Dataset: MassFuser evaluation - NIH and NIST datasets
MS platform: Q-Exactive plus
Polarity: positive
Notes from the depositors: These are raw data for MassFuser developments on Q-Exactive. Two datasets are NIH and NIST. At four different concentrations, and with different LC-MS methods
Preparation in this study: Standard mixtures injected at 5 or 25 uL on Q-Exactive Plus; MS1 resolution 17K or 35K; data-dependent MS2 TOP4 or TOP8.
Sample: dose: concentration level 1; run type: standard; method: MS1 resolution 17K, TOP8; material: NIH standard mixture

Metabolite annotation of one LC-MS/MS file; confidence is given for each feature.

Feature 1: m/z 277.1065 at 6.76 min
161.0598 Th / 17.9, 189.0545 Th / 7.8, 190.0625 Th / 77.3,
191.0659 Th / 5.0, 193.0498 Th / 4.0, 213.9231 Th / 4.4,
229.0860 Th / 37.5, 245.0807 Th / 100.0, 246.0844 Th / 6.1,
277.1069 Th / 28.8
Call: C15H17O5+; most likely C15H16O5 as [M+H]+. No structure assigned. Estimated probability 0.97.
Peak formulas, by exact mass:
161.0598 = C10H9O2+ (C5H8O3 lost)
189.0545 = C11H9O3+ (C4H8O2 lost)
190.0625 = C11H10O3+•
229.0860 = C14H13O3+ (CH4O2 lost)
245.0807 = C14H13O4+ (CH4O lost)
277.1069 = C15H17O5+ (precursor)
Chance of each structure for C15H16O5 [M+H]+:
C=C(C)C(Cc1cc2ccc(=O)oc2cc1OC)OO, p=0.08
COc1cc2oc(=O)ccc2cc1C=CC(C)(C)OO (in silico), p=0.07
other, p=0.85

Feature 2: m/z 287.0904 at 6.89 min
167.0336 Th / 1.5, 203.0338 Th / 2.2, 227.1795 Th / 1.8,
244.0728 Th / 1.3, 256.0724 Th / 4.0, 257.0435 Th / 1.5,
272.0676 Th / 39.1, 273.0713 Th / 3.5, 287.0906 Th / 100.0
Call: C16H15O5+; most likely C16H14O5 as [M+H]+. No structure assigned. Estimated probability 0.95.
Peak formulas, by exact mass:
203.0338 = C11H7O4+ (C5H8O lost)
256.0724 = C15H12O4+•
272.0676 = C15H12O5+•
287.0906 = C16H15O5+ (precursor)

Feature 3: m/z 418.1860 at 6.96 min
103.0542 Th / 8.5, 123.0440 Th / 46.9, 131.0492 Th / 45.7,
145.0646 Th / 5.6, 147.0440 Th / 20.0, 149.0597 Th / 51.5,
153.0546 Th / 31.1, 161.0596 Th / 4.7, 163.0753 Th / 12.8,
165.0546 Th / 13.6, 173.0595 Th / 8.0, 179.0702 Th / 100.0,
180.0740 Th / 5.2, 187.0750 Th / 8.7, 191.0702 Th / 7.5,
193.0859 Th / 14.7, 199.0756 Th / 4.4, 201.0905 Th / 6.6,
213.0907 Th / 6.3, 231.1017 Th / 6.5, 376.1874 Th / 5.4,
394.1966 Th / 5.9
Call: C22H28NO7+; most likely C22H24O7 as [M+NH4]+. No structure assigned. Estimated probability 0.92.
Peak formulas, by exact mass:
103.0542 = C8H7+
123.0440 = C7H7O2+
131.0492 = C9H7O+
145.0646 = C10H9O+
147.0440 = C9H7O2+
149.0597 = C9H9O2+
153.0546 = C8H9O3+
161.0596 = C10H9O2+
163.0753 = C10H11O2+
165.0546 = C9H9O3+
173.0595 = C11H9O2+
179.0702 = C10H11O3+
187.0750 = C12H11O2+
191.0702 = C11H11O3+
193.0859 = C11H13O3+
199.0756 = C13H11O2+
201.0905 = C13H13O2+
213.0907 = C14H13O2+
231.1017 = C14H15O3+ (C8H13NO4 lost)

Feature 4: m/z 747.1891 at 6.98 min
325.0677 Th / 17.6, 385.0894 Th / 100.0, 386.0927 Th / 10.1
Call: Ion formula C36H36NaO16+; adduct and structure open. Estimated probability 0.99.
Peak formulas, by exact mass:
325.0677 = C16H14NaO6+
385.0894 = C18H18NaO8+

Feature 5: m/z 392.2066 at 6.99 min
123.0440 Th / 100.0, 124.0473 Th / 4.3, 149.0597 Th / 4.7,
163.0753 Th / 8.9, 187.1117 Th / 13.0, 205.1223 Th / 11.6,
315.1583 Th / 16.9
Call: Neutral formula C21H26O6 ([M+NH4]+); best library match 1,7-bis(3,4-dihydroxyphenyl)heptan-3-yl acetate, SMILES c1(O)ccc(CCC(CCCCc2ccc(O)c(O)c2)OC(C)=O)cc1O. Isomers are not excluded. (Diarylheptanoids).
Peak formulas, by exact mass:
123.0440 = C7H7O2+ from *Cc1ccc(O)c(O)c1
149.0597 = C9H9O2+
163.0753 = C10H11O2+
187.1117 = C13H15O+
205.1223 = C13H17O2+ (C8H13NO4 lost)
315.1583 = C19H23O4+ from *C(CCCCc1ccc(O)c(O)c1)CCc1ccc(O)c(O)c1

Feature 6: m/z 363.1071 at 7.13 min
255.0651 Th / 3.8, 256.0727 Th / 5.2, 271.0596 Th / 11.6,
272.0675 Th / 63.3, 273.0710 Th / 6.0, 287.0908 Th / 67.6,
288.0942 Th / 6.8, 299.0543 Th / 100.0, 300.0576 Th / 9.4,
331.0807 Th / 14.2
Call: [M+H]+, C18H18O8, COC(=O)c1cc(O)cc(OC)c1Oc1cc(C)cc(O)c1C(=O)OC, methyl asterrate [level 2].
Peak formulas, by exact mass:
255.0651 = C15H11O4+ (C3H8O4 lost)
271.0596 = C15H11O5+ (C3H8O3 lost)
272.0675 = C15H12O5+•
287.0908 = C16H15O5+ (C2H4O3 lost)
299.0543 = C16H11O6+ (C2H8O2 lost)
331.0807 = C17H15O7+ (CH4O lost)

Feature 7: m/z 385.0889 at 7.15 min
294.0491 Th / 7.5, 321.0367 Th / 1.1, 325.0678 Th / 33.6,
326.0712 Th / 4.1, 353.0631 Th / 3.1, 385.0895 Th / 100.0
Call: Putatively methyl asterrate (C18H18O8, [M+Na]+): COC(=O)c1cc(O)cc(OC)c1Oc1cc(C)cc(O)c1C(=O)OC.
Peak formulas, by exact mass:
294.0491 = C15H11NaO5+•
325.0678 = C16H14NaO6+ (C2H4O2 lost)
353.0631 = C17H14NaO7+ (CH4O lost)
385.0895 = C18H18NaO8+ (precursor)

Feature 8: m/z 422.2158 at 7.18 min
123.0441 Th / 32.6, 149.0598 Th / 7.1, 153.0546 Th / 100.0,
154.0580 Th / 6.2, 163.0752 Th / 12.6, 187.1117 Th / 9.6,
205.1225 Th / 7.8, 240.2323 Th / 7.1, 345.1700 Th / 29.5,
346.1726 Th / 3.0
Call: [1-(3,4-dihydroxy-5-methoxyphenyl)-7-(3,4-dihydroxyphenyl)heptan-3-yl] acetate, C22H28O7, [M+NH4]+, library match (level 2). SMILES O=C(C)OC(CCCCc1ccc(O)c(O)c1)CCc1cc(O)c(O)c(OC)c1.
Peak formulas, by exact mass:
123.0441 = C7H7O2+ from *Cc1ccc(O)c(O)c1
149.0598 = C9H9O2+
153.0546 = C8H9O3+ from *Cc1cc(O)c(O)c(OC)c1
163.0752 = C10H11O2+
187.1117 = C13H15O+
205.1225 = C13H17O2+
345.1700 = C20H25O5+ from *C(CCCCc1ccc(O)c(O)c1)CCc1cc(O)c(O)c(OC)c1

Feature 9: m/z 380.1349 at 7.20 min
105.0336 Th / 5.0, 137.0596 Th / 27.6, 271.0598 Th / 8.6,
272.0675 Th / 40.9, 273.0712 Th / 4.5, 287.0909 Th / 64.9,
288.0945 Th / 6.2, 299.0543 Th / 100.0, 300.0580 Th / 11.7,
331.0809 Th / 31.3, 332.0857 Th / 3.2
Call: Tentative: methyl asterrate (C18H18O8, [M+NH4]+), COC(=O)c1cc(O)cc(OC)c1Oc1cc(C)cc(O)c1C(=O)OC, or a close isomer. Compound class: Benzenoids > Benzene and substituted derivatives.
Peak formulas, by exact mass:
271.0598 = C15H11O5+ (C3H11NO3 lost)
272.0675 = C15H12O5+•
287.0909 = C16H15O5+ (C2H7NO3 lost)
299.0543 = C16H11O6+ (C2H11NO2 lost)
331.0809 = C17H15O7+ (CH7NO lost)

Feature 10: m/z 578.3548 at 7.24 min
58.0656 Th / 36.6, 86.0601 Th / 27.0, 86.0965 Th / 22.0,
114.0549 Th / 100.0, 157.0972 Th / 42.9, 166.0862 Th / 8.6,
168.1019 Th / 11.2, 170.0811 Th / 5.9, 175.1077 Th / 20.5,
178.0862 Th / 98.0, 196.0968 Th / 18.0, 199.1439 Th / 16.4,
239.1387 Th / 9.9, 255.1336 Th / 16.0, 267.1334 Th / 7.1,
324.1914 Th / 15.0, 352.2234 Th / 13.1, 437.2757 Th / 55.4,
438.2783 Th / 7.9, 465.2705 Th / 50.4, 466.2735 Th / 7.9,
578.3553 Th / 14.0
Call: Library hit: destruxin A; C29H47N5O7; [M+H]+; C=CCC1OC(=O)CCNC(=O)C(C)N(C)C(=O)C(C(C)C)N(C)C(=O)C(C(C)CC)NC(=O)C2CCCN2C1=O. Regioisomers cannot be ruled out by MS2.
Peak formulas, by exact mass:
58.0656 = C3H8N+
86.0601 = C4H8NO+
86.0965 = C5H12N+
114.0549 = C5H8NO2+
157.0972 = C7H13N2O2+
166.0862 = C9H12NO2+
168.1019 = C9H14NO2+
170.0811 = C8H12NO3+
175.1077 = C7H15N2O3+
178.0862 = C10H12NO2+
196.0968 = C10H14NO3+
199.1439 = C10H19N2O2+
239.1387 = C12H19N2O3+
255.1336 = C12H19N2O4+
267.1334 = C13H19N2O4+
324.1914 = C16H26N3O4+
352.2234 = C18H30N3O4+
437.2757 = C22H37N4O5+ (C7H11NO2 lost)
465.2705 = C23H37N4O6+ (C6H11NO lost)
578.3553 = C29H48N5O7+ (precursor)

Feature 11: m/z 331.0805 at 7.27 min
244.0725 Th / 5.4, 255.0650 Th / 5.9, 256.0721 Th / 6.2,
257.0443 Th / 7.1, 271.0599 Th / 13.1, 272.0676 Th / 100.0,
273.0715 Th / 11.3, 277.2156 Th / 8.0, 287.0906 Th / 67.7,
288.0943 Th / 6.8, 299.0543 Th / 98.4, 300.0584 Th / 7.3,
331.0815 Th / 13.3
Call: The ion is best explained as C17H15O7+.
Peak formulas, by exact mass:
255.0650 = C15H11O4+ (C2H4O3 lost)
257.0443 = C14H9O5+ (C3H6O2 lost)
271.0599 = C15H11O5+ (C2H4O2 lost)
272.0676 = C15H12O5+•
287.0906 = C16H15O5+ (CO2 lost)
299.0543 = C16H11O6+ (CH4O lost)
331.0815 = C17H15O7+ (precursor)

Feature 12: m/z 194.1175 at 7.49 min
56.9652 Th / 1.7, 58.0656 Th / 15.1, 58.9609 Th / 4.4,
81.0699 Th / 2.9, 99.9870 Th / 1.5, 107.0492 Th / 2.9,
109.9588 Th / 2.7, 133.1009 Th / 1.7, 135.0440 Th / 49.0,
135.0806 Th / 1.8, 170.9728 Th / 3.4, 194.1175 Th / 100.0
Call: Ion formula C11H16NO2+; adduct and structure open. Estimated probability 1.00.
Peak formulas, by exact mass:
58.0656 = C3H8N+ (C8H8O2 lost)
81.0699 = C6H9+ (C5H7NO2 lost)
107.0492 = C7H7O+ (C4H9NO lost)
135.0440 = C8H7O2+ (C3H9N lost)
194.1175 = C11H16NO2+ (precursor)
Chance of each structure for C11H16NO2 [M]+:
(4-carboxyphenyl)methyl-trimethylazanium, C[N+](C)(C)Cc1ccc(C(=O)O)cc1, p=0.30
other, p=0.70

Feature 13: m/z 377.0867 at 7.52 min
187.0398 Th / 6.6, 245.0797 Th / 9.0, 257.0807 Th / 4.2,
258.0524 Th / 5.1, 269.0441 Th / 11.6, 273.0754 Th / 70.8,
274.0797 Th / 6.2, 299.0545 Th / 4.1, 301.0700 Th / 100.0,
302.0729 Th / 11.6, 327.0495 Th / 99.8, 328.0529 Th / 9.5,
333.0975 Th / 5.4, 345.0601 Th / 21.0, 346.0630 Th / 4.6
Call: Ion formula C18H17O9+; adduct and structure open. Estimated probability 0.99.
Peak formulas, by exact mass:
187.0398 = C11H7O3+ (C7H10O6 lost)
245.0797 = C14H13O4+ (C4H4O5 lost)
257.0807 = C15H13O4+ (C3H4O5 lost)
269.0441 = C15H9O5+ (C3H8O4 lost)
273.0754 = C15H13O5+ (C3H4O4 lost)
299.0545 = C16H11O6+ (C2H6O3 lost)
301.0700 = C16H13O6+ (C2H4O3 lost)
327.0495 = C17H11O7+ (CH6O2 lost)
333.0975 = C17H17O7+ (CO2 lost)
345.0601 = C17H13O8+ (CH4O lost)

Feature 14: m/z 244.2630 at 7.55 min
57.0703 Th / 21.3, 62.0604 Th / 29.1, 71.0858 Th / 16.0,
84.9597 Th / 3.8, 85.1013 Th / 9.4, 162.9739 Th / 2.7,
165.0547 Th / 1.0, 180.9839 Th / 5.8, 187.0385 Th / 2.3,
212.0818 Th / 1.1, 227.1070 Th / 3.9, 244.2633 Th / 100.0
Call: C15H34NO+; most likely C15H33NO as [M+H]+. No structure assigned. Estimated probability 0.96.
Peak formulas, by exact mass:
57.0703 = C4H9+ (C11H25NO lost)
62.0604 = C2H8NO+ (C13H26 lost)
71.0858 = C5H11+ (C10H23NO lost)
85.1013 = C6H13+ (C9H21NO lost)
244.2633 = C15H34NO+ (precursor)
Chance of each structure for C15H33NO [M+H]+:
2-(tridecan-2-ylamino)ethanol, CCCCCCCCCCCC(C)NCCO, p=0.15
other, p=0.85

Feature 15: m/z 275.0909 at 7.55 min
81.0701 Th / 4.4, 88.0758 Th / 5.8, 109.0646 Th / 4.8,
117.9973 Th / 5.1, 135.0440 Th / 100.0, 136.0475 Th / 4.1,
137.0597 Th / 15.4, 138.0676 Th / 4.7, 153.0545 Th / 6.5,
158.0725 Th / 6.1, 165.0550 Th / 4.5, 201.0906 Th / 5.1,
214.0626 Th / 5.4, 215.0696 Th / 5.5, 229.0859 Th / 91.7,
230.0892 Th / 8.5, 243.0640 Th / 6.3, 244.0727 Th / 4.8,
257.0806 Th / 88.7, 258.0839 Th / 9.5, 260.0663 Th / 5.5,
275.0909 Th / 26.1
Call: C15H15O5+; most likely C15H14O5 as [M+H]+. No structure assigned. Estimated probability 0.90.
Peak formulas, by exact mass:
81.0701 = C6H9+ (C9H6O5 lost)
109.0646 = C7H9O+ (C8H6O4 lost)
135.0440 = C8H7O2+ (C7H8O3 lost)
137.0597 = C8H9O2+ (C7H6O3 lost)
153.0545 = C8H9O3+ (C7H6O2 lost)
165.0550 = C9H9O3+ (C6H6O2 lost)
201.0906 = C13H13O2+ (C2H2O3 lost)
215.0696 = C13H11O3+ (C2H4O2 lost)
229.0859 = C14H13O3+ (CH2O2 lost)
243.0640 = C14H11O4+ (CH4O lost)
257.0806 = C15H13O4+ (H2O lost)
275.0909 = C15H15O5+ (precursor)

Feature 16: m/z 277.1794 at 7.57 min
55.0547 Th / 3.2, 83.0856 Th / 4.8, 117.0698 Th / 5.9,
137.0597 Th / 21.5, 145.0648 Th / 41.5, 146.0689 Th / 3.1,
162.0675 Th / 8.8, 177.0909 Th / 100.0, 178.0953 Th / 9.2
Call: [M+H-H2O]+ of 6-Gingerol (C17H26O4); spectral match. CCCCCC(O)CC(=O)CCc1ccc(O)c(OC)c1. Class: Benzenoids / Phenols.
Peak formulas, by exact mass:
55.0547 = C4H7+
83.0856 = C6H11+ (C11H14O3 lost)
117.0698 = C9H9+ (C8H16O3 lost)
137.0597 = C8H9O2+ (C9H16O lost)
145.0648 = C10H9O+ (C7H16O2 lost)
177.0909 = C11H13O2+ (C6H12O lost)

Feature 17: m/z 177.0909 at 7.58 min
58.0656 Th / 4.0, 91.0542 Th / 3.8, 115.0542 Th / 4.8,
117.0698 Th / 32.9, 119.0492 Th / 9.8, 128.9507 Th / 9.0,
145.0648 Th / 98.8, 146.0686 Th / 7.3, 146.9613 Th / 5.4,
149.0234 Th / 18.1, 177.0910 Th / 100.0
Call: Ion formula C11H13O2+; adduct and structure open. Estimated probability 1.00.
Peak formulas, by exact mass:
115.0542 = C9H7+ (C2H6O2 lost)
117.0698 = C9H9+ (C2H4O2 lost)
119.0492 = C8H7O+ (C3H6O lost)
145.0648 = C10H9O+ (CH4O lost)
177.0910 = C11H13O2+ (precursor)

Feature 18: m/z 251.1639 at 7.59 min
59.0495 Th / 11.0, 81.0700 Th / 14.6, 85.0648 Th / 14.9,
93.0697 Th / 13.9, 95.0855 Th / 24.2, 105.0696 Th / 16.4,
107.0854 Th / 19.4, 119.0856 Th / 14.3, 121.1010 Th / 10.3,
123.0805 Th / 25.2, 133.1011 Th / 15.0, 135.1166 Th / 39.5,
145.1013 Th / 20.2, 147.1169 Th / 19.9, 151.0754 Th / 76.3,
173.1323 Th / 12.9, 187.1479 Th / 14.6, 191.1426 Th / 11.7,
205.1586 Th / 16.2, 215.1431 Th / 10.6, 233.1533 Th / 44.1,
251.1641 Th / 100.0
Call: C15H23O3+; most likely C15H22O3 as [M+H]+. No structure assigned. Estimated probability 0.82.
Peak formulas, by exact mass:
59.0495 = C3H7O+ (C12H16O2 lost)
81.0700 = C6H9+ (C9H14O3 lost)
85.0648 = C5H9O+ (C10H14O2 lost)
93.0697 = C7H9+ (C8H14O3 lost)
95.0855 = C7H11+ (C8H12O3 lost)
105.0696 = C8H9+ (C7H14O3 lost)
107.0854 = C8H11+ (C7H12O3 lost)
119.0856 = C9H11+ (C6H12O3 lost)
121.1010 = C9H13+ (C6H10O3 lost)
123.0805 = C8H11O+ (C7H12O2 lost)
133.1011 = C10H13+ (C5H10O3 lost)
135.1166 = C10H15+ (C5H8O3 lost)
145.1013 = C11H13+ (C4H10O3 lost)
147.1169 = C11H15+ (C4H8O3 lost)
151.0754 = C9H11O2+ (C6H12O lost)
173.1323 = C13H17+ (C2H6O3 lost)
187.1479 = C14H19+ (CH2O2 + H2O lost)
191.1426 = C13H19O+ (C2H4O2 lost)
205.1586 = C14H21O+ (CH2O2 lost)
215.1431 = C15H19O+ (2 H2O lost)
233.1533 = C15H21O2+ (H2O lost)
251.1641 = C15H23O3+ (precursor)

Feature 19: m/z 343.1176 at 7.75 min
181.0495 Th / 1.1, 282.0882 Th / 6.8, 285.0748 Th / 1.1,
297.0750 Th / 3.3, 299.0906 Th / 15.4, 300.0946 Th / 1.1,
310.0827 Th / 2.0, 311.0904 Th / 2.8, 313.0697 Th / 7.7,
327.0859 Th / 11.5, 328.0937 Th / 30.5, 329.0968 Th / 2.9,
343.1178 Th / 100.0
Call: Ion formula C19H19O6+; adduct and structure open. Class: Flavonoids. Estimated probability 1.00.
Peak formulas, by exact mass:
282.0882 = C17H14O4+•
297.0750 = C17H13O5+ (C2H6O lost)
299.0906 = C17H15O5+ (C2H4O lost)
311.0904 = C18H15O5+ (CH4O lost)
313.0697 = C17H13O6+ (C2H6 lost)
327.0859 = C18H15O6+ (CH4 lost)
328.0937 = C18H16O6+•
343.1178 = C19H19O6+ (precursor)

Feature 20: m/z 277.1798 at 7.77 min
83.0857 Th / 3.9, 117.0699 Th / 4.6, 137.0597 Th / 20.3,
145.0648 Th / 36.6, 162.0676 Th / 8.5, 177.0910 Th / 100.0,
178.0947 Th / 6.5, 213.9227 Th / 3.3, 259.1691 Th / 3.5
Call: Level 2: 6-Gingerol | C17H26O4 | [M+H-H2O]+ | CCCCCC(O)CC(=O)CCc1ccc(O)c(OC)c1. Compound class: Phenols.
Peak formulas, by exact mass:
83.0857 = C6H11+ (C11H14O3 lost)
117.0699 = C9H9+ (C8H16O3 lost)
137.0597 = C8H9O2+ (C9H16O lost)
145.0648 = C10H9O+ (C7H16O2 lost)
177.0910 = C11H13O2+ (C6H12O lost)
259.1691 = C17H23O2+ (H2O lost)

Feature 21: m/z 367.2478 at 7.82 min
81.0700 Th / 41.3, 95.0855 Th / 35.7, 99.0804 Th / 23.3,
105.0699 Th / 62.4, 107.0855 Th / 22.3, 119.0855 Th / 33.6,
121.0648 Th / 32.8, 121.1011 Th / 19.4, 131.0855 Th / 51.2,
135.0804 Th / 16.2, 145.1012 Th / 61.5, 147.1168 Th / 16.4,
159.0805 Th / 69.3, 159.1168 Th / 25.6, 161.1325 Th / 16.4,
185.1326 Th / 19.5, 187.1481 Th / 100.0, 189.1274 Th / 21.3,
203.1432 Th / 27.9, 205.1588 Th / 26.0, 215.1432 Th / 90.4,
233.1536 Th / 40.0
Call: Ion formula C21H35O5+; adduct and structure open. Estimated probability 1.00.
Peak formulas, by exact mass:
81.0700 = C6H9+
95.0855 = C7H11+
99.0804 = C6H11O+
105.0699 = C8H9+
107.0855 = C8H11+
119.0855 = C9H11+
121.0648 = C8H9O+
121.1011 = C9H13+
131.0855 = C10H11+
135.0804 = C9H11O+
145.1012 = C11H13+
147.1168 = C11H15+
159.0805 = C11H11O+
159.1168 = C12H15+
161.1325 = C12H17+
185.1326 = C14H17+ (C7H18O5 lost)
187.1481 = C14H19+ (C7H16O5 lost)
189.1274 = C13H17O+ (C8H18O4 lost)
203.1432 = C14H19O+ (C7H16O4 lost)
205.1588 = C14H21O+ (C7H14O4 lost)
233.1536 = C15H21O2+ (C6H14O3 lost)

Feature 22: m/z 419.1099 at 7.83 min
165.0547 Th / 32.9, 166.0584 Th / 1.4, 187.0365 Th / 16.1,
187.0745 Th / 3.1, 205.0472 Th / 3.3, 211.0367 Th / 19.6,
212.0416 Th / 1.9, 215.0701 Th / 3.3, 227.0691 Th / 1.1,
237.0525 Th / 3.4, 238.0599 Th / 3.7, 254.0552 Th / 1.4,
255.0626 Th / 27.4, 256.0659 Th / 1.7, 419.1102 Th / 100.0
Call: Ion formula C22H20NaO7+; adduct and structure open. Class: Azaphilones. Estimated probability 0.98.
Peak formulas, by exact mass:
165.0547 = C9H9O3+
187.0365 = C9H8NaO3+
187.0745 = C12H11O2+
205.0472 = C9H10NaO4+
211.0367 = C11H8NaO3+
215.0701 = C13H11O3+
237.0525 = C13H10NaO3+ (C9H10O4 lost)
238.0599 = C13H11NaO3+•
255.0626 = C13H12NaO4+ (C9H8O3 lost)
419.1102 = C22H20NaO7+ (precursor)

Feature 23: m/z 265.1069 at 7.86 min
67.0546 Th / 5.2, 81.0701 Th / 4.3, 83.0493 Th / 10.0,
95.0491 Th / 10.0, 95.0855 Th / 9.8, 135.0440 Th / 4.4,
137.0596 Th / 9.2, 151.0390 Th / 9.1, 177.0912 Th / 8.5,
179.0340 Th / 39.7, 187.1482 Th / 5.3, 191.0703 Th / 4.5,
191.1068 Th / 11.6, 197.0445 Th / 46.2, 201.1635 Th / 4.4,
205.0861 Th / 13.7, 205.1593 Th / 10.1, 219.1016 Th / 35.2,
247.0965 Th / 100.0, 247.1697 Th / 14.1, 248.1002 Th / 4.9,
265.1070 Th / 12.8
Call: C14H17O5+; most likely C14H16O5 as [M+H]+. No structure assigned. Estimated probability 0.86.
Peak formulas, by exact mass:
67.0546 = C5H7+ (C9H10O5 lost)
81.0701 = C6H9+ (C8H8O5 lost)
83.0493 = C5H7O+ (C9H10O4 lost)
95.0491 = C6H7O+ (C8H10O4 lost)
95.0855 = C7H11+ (C7H6O5 lost)
135.0440 = C8H7O2+ (C6H10O3 lost)
137.0596 = C8H9O2+ (C6H8O3 lost)
151.0390 = C8H7O3+ (C6H10O2 lost)
177.0912 = C11H13O2+ (C3H4O3 lost)
179.0340 = C9H7O4+ (C5H10O lost)
191.0703 = C11H11O3+ (C3H6O2 lost)
191.1068 = C12H15O2+ (C2H2O3 lost)
197.0445 = C9H9O5+ (C5H8 lost)
205.0861 = C12H13O3+ (C2H4O2 lost)
219.1016 = C13H15O3+ (CH2O2 lost)
247.0965 = C14H15O4+ (H2O lost)
265.1070 = C14H17O5+ (precursor)
Chance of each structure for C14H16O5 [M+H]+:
CC=CC=CC(=O)C1=C(O)C(C)=C(O)C(C)(O)C1=O, p=0.27
epoxysorbicillinol, CC=CC=CC(=O)C12OC1C(C)(O)C(=O)C(C)=C2O, p=0.12
CC1=C(O)C(C(=O)C=CC=CCO)=CC(C)(O)C1=O, p=0.05
other, p=0.56

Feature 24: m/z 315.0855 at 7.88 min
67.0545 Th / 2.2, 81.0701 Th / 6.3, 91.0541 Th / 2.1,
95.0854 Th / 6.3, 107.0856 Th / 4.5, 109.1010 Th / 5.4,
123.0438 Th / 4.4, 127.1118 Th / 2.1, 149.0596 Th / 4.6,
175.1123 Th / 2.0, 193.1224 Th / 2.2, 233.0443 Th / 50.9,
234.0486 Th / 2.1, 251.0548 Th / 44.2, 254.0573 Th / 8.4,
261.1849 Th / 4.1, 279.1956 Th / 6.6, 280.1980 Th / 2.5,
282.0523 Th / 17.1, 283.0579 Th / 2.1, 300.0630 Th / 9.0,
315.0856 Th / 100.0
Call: Formula C17H14O6 ([M+H]+), rings plus double bonds: 11. No structure assigned.
Peak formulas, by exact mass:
67.0545 = C5H7+
81.0701 = C6H9+
91.0541 = C7H7+
123.0438 = C7H7O2+ (C10H8O4 lost)
149.0596 = C9H9O2+ (C8H6O4 lost)
233.0443 = C12H9O5+ (C5H6O lost)
251.0548 = C12H11O6+ (C5H4 lost)
254.0573 = C15H10O4+•
282.0523 = C16H10O5+•
300.0630 = C16H12O6+•
315.0856 = C17H15O6+ (precursor)

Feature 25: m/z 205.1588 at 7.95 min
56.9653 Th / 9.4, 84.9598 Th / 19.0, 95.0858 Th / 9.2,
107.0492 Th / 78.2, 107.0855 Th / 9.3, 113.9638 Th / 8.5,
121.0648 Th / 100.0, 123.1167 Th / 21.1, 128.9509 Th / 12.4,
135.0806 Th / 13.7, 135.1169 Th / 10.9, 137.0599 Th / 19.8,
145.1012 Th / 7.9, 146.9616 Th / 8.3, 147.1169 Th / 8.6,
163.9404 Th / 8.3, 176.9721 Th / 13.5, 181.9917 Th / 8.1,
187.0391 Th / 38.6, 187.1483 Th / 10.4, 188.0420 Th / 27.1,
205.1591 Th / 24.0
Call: Ion formula C14H21O+; adduct and structure open. Estimated probability 1.00.
Peak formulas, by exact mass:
95.0858 = C7H11+ (C7H10O lost)
107.0492 = C7H7O+ (C7H14 lost)
107.0855 = C8H11+ (C6H10O lost)
121.0648 = C8H9O+ (C6H12 lost)
123.1167 = C9H15+ (C5H6O lost)
135.0806 = C9H11O+ (C5H10 lost)
135.1169 = C10H15+ (C4H6O lost)
145.1012 = C11H13+ (C3H8O lost)
147.1169 = C11H15+ (C3H6O lost)
187.1483 = C14H19+ (H2O lost)
205.1591 = C14H21O+ (precursor)
Chance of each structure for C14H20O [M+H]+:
Cipepofol, CC(C)c1cccc(C(C)C2CC2)c1O, p=0.10
other, p=0.90
